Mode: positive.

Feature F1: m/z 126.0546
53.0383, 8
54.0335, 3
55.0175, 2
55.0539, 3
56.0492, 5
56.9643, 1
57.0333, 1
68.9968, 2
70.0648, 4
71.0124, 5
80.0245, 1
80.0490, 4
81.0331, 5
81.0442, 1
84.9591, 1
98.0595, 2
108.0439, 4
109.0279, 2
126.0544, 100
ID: Ion C6H8NO2+, likely [M+H]+ of C6H7NO2; structure open. Retention 178 s. Energy setting: 35.
Fragment ions: 126.0544: precursor; 109.0279: C6H5O2+ loss of NH3; 108.0439: C6H6NO+ loss of H2O; 98.0595: C5H8NO+ loss of CO; 81.0331: C5H5O+ loss of CH3NO; 80.0490: C5H6N+ loss of CH2O2; 80.0245: C5H4O+•; 71.0124: C3H3O2+ loss of C3H5N; 70.0648: C4H8N+ loss of C2O2; 68.9968: C3HO2+ loss of C3H7N; 57.0333: C3H5O+ loss of C3H3NO; 56.0492: C3H6N+ loss of C3H2O2; 55.0539: C4H7+ loss of C2HNO2; 55.0175: C3H3O+ loss of C3H5NO; 54.0335: C3H4N+ loss of C3H4O2; 53.0383: C4H5+ loss of C2H3NO2
Chance of each structure for C6H7NO2 [M+H]+: 2-methyl-4H-1,4-oxazepin-5-one, CC1=CNC(=O)C=CO1 (6%); Cc1occc(=O)c1N (in silico) (4%); Cc1c(N)occc1=O (in silico) (3%); none of these (87%)

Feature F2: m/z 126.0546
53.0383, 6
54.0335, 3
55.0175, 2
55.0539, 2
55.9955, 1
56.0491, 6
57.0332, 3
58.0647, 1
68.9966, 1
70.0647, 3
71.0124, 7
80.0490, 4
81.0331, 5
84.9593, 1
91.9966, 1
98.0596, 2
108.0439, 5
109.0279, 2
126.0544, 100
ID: Ion formula C6H8NO2+; adduct and structure open. Retention 167 s. Energy setting: 35.
Fragment ions: 126.0544: precursor; 109.0279: C6H5O2+ loss of NH3; 108.0439: C6H6NO+ loss of H2O; 98.0596: C5H8NO+ loss of CO; 81.0331: C5H5O+ loss of CH3NO; 80.0490: C5H6N+ loss of CH2O2; 71.0124: C3H3O2+ loss of C3H5N; 70.0647: C4H8N+ loss of C2O2; 68.9966: C3HO2+ loss of C3H7N; 57.0332: C3H5O+ loss of C3H3NO; 56.0491: C3H6N+ loss of C3H2O2; 55.0539: C4H7+ loss of C2HNO2; 55.0175: C3H3O+ loss of C3H5NO; 54.0335: C3H4N+ loss of C3H4O2; 53.0383: C4H5+ loss of C2H3NO2

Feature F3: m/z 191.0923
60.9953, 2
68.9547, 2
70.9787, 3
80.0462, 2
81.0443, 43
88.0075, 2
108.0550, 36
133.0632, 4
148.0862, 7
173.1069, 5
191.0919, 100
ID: Ion C9H11N4O+, likely [M+H]+ of C9H10N4O; structure open. Retention 180 s. Energy setting: 35.
Fragment ions: 191.0919: precursor; 148.0862: C8H10N3+ loss of HNCO; 108.0550: C5H6N3+ loss of C4H5NO; 81.0443: C4H5N2+

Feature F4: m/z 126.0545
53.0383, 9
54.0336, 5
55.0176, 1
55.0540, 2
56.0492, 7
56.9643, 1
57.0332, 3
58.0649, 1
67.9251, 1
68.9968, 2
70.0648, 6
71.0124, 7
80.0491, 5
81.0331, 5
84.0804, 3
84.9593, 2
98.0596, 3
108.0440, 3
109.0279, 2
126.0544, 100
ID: Ion C6H8NO2+, likely [M+H]+ of C6H7NO2; structure open. Retention 181 s. Energy setting: 35.
Fragment ions: 126.0544: precursor; 109.0279: C6H5O2+ loss of NH3; 108.0440: C6H6NO+ loss of H2O; 98.0596: C5H8NO+ loss of CO; 81.0331: C5H5O+ loss of CH3NO; 80.0491: C5H6N+ loss of CH2O2; 71.0124: C3H3O2+ loss of C3H5N; 70.0648: C4H8N+ loss of C2O2; 68.9968: C3HO2+ loss of C3H7N; 57.0332: C3H5O+ loss of C3H3NO; 56.0492: C3H6N+ loss of C3H2O2; 55.0540: C4H7+ loss of C2HNO2; 55.0176: C3H3O+ loss of C3H5NO; 54.0336: C3H4N+ loss of C3H4O2; 53.0383: C4H5+ loss of C2H3NO2
Chance of each structure for C6H7NO2 [M+H]+: 2-methyl-4H-1,4-oxazepin-5-one, CC1=CNC(=O)C=CO1 (6%); Cc1occc(=O)c1N (in silico) (4%); Cc1c(N)occc1=O (in silico) (3%); none of these (87%)

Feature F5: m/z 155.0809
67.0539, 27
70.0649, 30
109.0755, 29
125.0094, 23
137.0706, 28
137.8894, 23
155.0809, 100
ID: Ion formula C7H11N2O2+; adduct and structure open. Retention 183 s. Energy setting: 35.
Fragment ions: 155.0809: precursor; 137.0706: C7H9N2O+ loss of H2O; 109.0755: C6H9N2+ loss of CH2O2; 70.0649: C4H8N+ loss of C3H3NO2; 67.0539: C5H7+ loss of C2H4N2O2

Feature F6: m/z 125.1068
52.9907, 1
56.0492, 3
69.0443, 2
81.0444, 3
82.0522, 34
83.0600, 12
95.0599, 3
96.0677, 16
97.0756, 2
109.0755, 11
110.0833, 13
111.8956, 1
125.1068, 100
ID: Ion formula C7H13N2+; adduct and structure open. Retention 187 s. Energy setting: 35.
Fragment ions: 125.1068: precursor; 109.0755: C6H9N2+ loss of CH4; 97.0756: C5H9N2+ loss of C2H4; 95.0599: C5H7N2+ loss of C2H6; 83.0600: C4H7N2+ loss of C3H6; 81.0444: C4H5N2+ loss of C3H8; 69.0443: C3H5N2+ loss of C4H8; 56.0492: C3H6N+ loss of C4H7N

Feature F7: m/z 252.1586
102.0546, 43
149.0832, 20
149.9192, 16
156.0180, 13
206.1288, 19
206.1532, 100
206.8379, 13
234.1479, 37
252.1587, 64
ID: Ion C14H22NO3+, likely [M+H]+ of C14H21NO3; structure open. Retention 169 s. Energy setting: 35.
Fragment ions: 252.1587: precursor; 234.1479: C14H20NO2+ loss of H2O; 206.1532: C13H20NO+ loss of CH2O2; 206.1288: C13H18O2+•; 149.0832: C9H11NO+•; 102.0546: C4H8NO2+
Chance of each structure for C14H21NO3 [M+H]+: CC(C)CC(NCCc1ccc(O)cc1)C(=O)O (10%); 8-(5-hydroxy-6-methyl-2-pyridinyl)octanoic acid, Cc1nc(CCCCCCCC(=O)O)ccc1O (6%); 2-[(2-hydroxy-2-phenylethyl)amino]-4-methylpentanoic acid, CC(C)CC(NCC(O)c1ccccc1)C(=O)O (5%); none of these (79%)

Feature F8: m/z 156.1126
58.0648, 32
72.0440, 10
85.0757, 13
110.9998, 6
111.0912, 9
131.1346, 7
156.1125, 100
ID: Ion formula C7H14N3O+; adduct and structure open. Retention 183 s. Energy setting: 35.
Fragment ions: 156.1125: precursor; 111.0912: C6H11N2+ loss of CH3NO; 85.0757: C4H9N2+ loss of C3H5NO; 72.0440: C3H6NO+ loss of C4H8N2; 58.0648: C3H8N+ loss of C4H6N2O

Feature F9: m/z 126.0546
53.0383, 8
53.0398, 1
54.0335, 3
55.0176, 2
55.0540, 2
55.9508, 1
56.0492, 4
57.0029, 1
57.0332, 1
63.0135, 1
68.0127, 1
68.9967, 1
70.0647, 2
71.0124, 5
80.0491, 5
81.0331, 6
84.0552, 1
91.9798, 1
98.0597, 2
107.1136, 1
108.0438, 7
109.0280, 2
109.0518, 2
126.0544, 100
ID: Ion formula C6H8NO2+; adduct and structure open. Retention 187 s. Energy setting: 35.
Fragment ions: 126.0544: precursor; 109.0518: C6H7NO+•; 109.0280: C6H5O2+ loss of NH3; 108.0438: C6H6NO+ loss of H2O; 98.0597: C5H8NO+ loss of CO; 81.0331: C5H5O+ loss of CH3NO; 80.0491: C5H6N+ loss of CH2O2; 71.0124: C3H3O2+ loss of C3H5N; 70.0647: C4H8N+ loss of C2O2; 68.9967: C3HO2+ loss of C3H7N; 68.0127: C3H2NO+ loss of C3H6O; 57.0332: C3H5O+ loss of C3H3NO; 56.0492: C3H6N+ loss of C3H2O2; 55.0540: C4H7+ loss of C2HNO2; 55.0176: C3H3O+ loss of C3H5NO; 54.0335: C3H4N+ loss of C3H4O2; 53.0383: C4H5+ loss of C2H3NO2

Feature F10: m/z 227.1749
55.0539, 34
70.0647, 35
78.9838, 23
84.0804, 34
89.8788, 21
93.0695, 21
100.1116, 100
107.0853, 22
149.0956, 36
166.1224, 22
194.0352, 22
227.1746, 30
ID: Ion formula C12H23N2O2+; adduct and structure open. Retention 178 s. Energy setting: 35.
Fragment ions: 227.1746: precursor; 166.1224: C10H16NO+ loss of C2H7NO; 149.0956: C10H13O+ loss of C2H10N2O; 107.0853: C8H11+; 100.1116: C6H14N+; 93.0695: C7H9+; 84.0804: C5H10N+; 70.0647: C4H8N+; 55.0539: C4H7+
Chance of each structure for C12H22N2O2 [M+H]+: 1,8-diazacyclotetradecane-2,7-dione, O=C1CCCCC(=O)NCCCCCCN1 (32%); none of these (68%)

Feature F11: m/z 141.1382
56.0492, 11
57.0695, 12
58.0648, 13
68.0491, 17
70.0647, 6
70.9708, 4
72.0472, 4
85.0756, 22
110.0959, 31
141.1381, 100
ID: Ion C8H17N2+, likely [M+H]+ of C8H16N2; structure open. Retention 168 s. Energy setting: 35.
Fragment ions: 141.1381: precursor; 110.0959: C7H12N+ loss of CH5N; 85.0756: C4H9N2+ loss of C4H8; 70.0647: C4H8N+ loss of C4H9N; 68.0491: C4H6N+ loss of C4H11N; 58.0648: C3H8N+ loss of C5H9N; 57.0695: C4H9+ loss of C4H8N2; 56.0492: C3H6N+ loss of C5H11N

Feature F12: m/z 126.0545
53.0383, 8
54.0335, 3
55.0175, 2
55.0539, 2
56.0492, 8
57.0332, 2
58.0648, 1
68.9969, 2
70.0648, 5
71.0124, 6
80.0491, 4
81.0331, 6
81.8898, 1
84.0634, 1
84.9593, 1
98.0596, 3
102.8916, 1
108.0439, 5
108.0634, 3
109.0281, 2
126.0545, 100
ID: Ion C6H8NO2+, likely [M+H]+ of C6H7NO2; structure open. Retention 171 s. Energy setting: 35.
Fragment ions: 126.0545: precursor; 109.0281: C6H5O2+ loss of NH3; 108.0439: C6H6NO+ loss of H2O; 98.0596: C5H8NO+ loss of CO; 81.0331: C5H5O+ loss of CH3NO; 80.0491: C5H6N+ loss of CH2O2; 71.0124: C3H3O2+ loss of C3H5N; 70.0648: C4H8N+ loss of C2O2; 68.9969: C3HO2+ loss of C3H7N; 57.0332: C3H5O+ loss of C3H3NO; 56.0492: C3H6N+ loss of C3H2O2; 55.0539: C4H7+ loss of C2HNO2; 55.0175: C3H3O+ loss of C3H5NO; 54.0335: C3H4N+ loss of C3H4O2; 53.0383: C4H5+ loss of C2H3NO2
Chance of each structure for C6H7NO2 [M+H]+: 2-methyl-4H-1,4-oxazepin-5-one, CC1=CNC(=O)C=CO1 (6%); Cc1occc(=O)c1N (in silico) (4%); Cc1c(N)occc1=O (in silico) (3%); none of these (87%)

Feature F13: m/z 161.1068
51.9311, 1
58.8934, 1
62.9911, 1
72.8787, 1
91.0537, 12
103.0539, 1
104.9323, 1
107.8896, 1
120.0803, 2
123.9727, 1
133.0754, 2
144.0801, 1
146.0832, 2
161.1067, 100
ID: Ion C10H13N2+, likely [M+H]+ of C10H12N2; structure open. Retention 185 s. Energy setting: 35.
Fragment ions: 161.1067: precursor; 146.0832: C9H10N2+•; 144.0801: C10H10N+ loss of NH3; 133.0754: C8H9N2+ loss of C2H4; 120.0803: C8H10N+ loss of C2H3N; 103.0539: C8H7+ loss of C2H6N2; 91.0537: C7H7+ loss of C3H6N2
Chance of each structure for C10H12N2 [M+H]+: tolazoline, c1ccc(CC2=NCCN2)cc1 (15%); 2,5,6-Trimethylbenzimidazole, Cc1nc2cc(C)c(C)cc2[nH]1 (4%); none of these (81%)

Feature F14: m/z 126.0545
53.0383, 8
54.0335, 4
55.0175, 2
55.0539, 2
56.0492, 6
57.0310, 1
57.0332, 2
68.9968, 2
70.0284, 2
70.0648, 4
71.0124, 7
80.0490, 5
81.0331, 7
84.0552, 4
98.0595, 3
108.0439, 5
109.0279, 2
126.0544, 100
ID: Ion formula C6H8NO2+; adduct and structure open. Retention 184 s. Energy setting: 35.
Fragment ions: 126.0544: precursor; 109.0279: C6H5O2+ loss of NH3; 108.0439: C6H6NO+ loss of H2O; 98.0595: C5H8NO+ loss of CO; 81.0331: C5H5O+ loss of CH3NO; 80.0490: C5H6N+ loss of CH2O2; 71.0124: C3H3O2+ loss of C3H5N; 70.0648: C4H8N+ loss of C2O2; 70.0284: C3H4NO+ loss of C3H4O; 68.9968: C3HO2+ loss of C3H7N; 57.0332: C3H5O+ loss of C3H3NO; 56.0492: C3H6N+ loss of C3H2O2; 55.0539: C4H7+ loss of C2HNO2; 55.0175: C3H3O+ loss of C3H5NO; 54.0335: C3H4N+ loss of C3H4O2; 53.0383: C4H5+ loss of C2H3NO2

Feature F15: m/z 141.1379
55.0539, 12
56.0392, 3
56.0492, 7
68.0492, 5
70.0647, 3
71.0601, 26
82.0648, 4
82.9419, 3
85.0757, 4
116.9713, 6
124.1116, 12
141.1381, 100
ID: Ion C8H17N2+, likely [M+H]+ of C8H16N2; structure open. Retention 175 s. Energy setting: 35.
Fragment ions: 141.1381: precursor; 124.1116: C8H14N+ loss of NH3; 85.0757: C4H9N2+ loss of C4H8; 82.0648: C5H8N+ loss of C3H9N; 71.0601: C3H7N2+ loss of C5H10; 70.0647: C4H8N+ loss of C4H9N; 68.0492: C4H6N+ loss of C4H11N; 56.0492: C3H6N+ loss of C5H11N; 55.0539: C4H7+ loss of C4H10N2

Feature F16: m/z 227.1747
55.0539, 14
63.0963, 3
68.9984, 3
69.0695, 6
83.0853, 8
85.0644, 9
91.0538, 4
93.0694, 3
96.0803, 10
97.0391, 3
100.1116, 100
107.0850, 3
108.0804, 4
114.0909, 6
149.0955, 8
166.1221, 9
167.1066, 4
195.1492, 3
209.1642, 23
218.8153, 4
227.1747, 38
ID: Ion formula C12H23N2O2+; adduct and structure open. Retention 170 s. Energy setting: 35.
Fragment ions: 227.1747: precursor; 209.1642: C12H21N2O+ loss of H2O; 167.1066: C10H15O2+ loss of C2H8N2; 166.1221: C10H16NO+ loss of C2H7NO; 149.0955: C10H13O+ loss of C2H10N2O; 114.0909: C6H12NO+; 100.1116: C6H14N+; 96.0803: C6H10N+; 91.0538: C7H7+; 85.0644: C5H9O+; 83.0853: C6H11+; 69.0695: C5H9+; 55.0539: C4H7+

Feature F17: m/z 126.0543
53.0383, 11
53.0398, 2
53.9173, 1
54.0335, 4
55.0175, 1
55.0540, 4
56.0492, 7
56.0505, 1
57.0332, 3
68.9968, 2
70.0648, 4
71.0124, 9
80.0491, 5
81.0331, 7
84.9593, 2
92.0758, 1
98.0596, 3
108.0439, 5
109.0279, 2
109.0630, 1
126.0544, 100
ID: Ion C6H8NO2+, likely [M+H]+ of C6H7NO2; structure open. Retention 174 s. Energy setting: 35.
Fragment ions: 126.0544: precursor; 109.0279: C6H5O2+ loss of NH3; 108.0439: C6H6NO+ loss of H2O; 98.0596: C5H8NO+ loss of CO; 81.0331: C5H5O+ loss of CH3NO; 80.0491: C5H6N+ loss of CH2O2; 71.0124: C3H3O2+ loss of C3H5N; 70.0648: C4H8N+ loss of C2O2; 68.9968: C3HO2+ loss of C3H7N; 57.0332: C3H5O+ loss of C3H3NO; 56.0492: C3H6N+ loss of C3H2O2; 55.0540: C4H7+ loss of C2HNO2; 55.0175: C3H3O+ loss of C3H5NO; 54.0335: C3H4N+ loss of C3H4O2; 53.0383: C4H5+ loss of C2H3NO2
Chance of each structure for C6H7NO2 [M+H]+: 2-methyl-4H-1,4-oxazepin-5-one, CC1=CNC(=O)C=CO1 (6%); Cc1occc(=O)c1N (in silico) (4%); Cc1c(N)occc1=O (in silico) (3%); none of these (87%)

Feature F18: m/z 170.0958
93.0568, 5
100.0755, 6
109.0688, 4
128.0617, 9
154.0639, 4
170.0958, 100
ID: Ion formula C12H12N+; adduct and structure open. Retention 181 s. Energy setting: 35.
Fragment ions: 170.0958: precursor; 154.0639: C11H8N+ loss of CH4; 128.0617: C10H8+•; 93.0568: C6H7N+•

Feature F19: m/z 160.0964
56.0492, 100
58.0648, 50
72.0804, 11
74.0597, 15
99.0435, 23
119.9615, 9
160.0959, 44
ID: Ion formula C7H14NO3+; adduct and structure open. Retention 181 s. Energy setting: 35.
Fragment ions: 160.0959: precursor; 99.0435: C5H7O2+ loss of C2H7NO; 74.0597: C3H8NO+ loss of C4H6O2; 72.0804: C4H10N+ loss of C3H4O3; 58.0648: C3H8N+; 56.0492: C3H6N+

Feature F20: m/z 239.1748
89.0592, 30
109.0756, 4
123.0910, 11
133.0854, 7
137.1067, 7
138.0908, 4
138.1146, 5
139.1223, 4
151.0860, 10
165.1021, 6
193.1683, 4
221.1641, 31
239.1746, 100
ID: Ion formula C13H23N2O2+; adduct and structure open. Retention 178 s. Energy setting: 35.
Fragment ions: 239.1746: precursor; 221.1641: C13H21N2O+ loss of H2O; 193.1683: C12H21N2+ loss of CH2O2; 165.1021: C9H13N2O+ loss of C4H10O; 151.0860: C8H11N2O+ loss of C5H12O; 139.1223: C8H15N2+; 138.0908: C8H12NO+; 137.1067: C8H13N2+; 123.0910: C7H11N2+; 109.0756: C6H9N2+

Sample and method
Species: Homo sapiens
MS platform: Obitrap ID-X Tribrid
Sample metadata: decomposition stage: Skeletonised; method: HILIC, positive ESI, metabolomics; time: 219 days post-mortem; material: tibial bone; clinical group: deceased body donor
Title: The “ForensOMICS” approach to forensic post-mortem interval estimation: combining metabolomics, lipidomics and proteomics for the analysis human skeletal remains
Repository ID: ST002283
